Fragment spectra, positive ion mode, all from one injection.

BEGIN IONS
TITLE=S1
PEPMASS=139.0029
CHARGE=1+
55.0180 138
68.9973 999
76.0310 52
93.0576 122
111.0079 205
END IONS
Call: Ion formula C6H3O4+; adduct and structure open. It comes off at 230 s.
Possible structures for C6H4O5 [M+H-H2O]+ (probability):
  4-hydroxy-6-oxopyran-3-carboxylic acid, O=C(O)c1coc(=O)cc1O 0.12
  4-hydroxy-6-oxopyran-2-carboxylic acid, O=C(O)c1cc(O)cc(=O)o1 0.10
  2-hydroxy-6-oxopyran-4-carboxylic acid, O=C(O)c1cc(O)oc(=O)c1 0.08
  something else 0.70
Fragment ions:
  m/z 55.0180 C3H3O+ (C3O3 lost)
  m/z 68.9973 C3HO2+ (C3H2O2 lost)
  m/z 111.0079 C5H3O3+ (CO lost)

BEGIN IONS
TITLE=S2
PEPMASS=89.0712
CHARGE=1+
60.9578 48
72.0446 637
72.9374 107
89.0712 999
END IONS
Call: Likely formula C3H8N2O ([M+H]+, ion C3H9N2O+). It comes off at 232 s.
Possible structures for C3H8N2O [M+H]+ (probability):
  1,1-Dimethylurea, CN(C)C(N)=O 0.07
  beta-alaninamide, NCCC(N)=O 0.07
  alaninamide, CC(N)C(N)=O 0.07
  something else 0.79
Fragment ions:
  m/z 72.0446 C3H6NO+ (NH3 lost)
  m/z 89.0712 C3H9N2O+ (precursor)

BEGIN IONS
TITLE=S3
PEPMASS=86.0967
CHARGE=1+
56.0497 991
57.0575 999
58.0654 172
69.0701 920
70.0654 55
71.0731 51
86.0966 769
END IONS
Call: Ion formula C5H12N+; adduct and structure open. It comes off at 229 s.
Fragment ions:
  m/z 56.0497 C3H6N+ (C2H6 lost)
  m/z 58.0654 C3H8N+ (C2H4 lost)
  m/z 69.0701 C5H9+ (NH3 lost)
  m/z 70.0654 C4H8N+ (CH4 lost)
  m/z 86.0966 C5H12N+ (precursor)

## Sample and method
Organism: Mus musculus
Mass spectrometer: Orbitrap ID-X
Preparation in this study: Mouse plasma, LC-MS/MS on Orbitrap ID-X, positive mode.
Sample metadata: method: positive mode, Orbitrap ID-X; material: plasma; treatment: Bothrops atrox venom; time: 1 h
Dataset: Snake Metabolomics bothrops Daboia
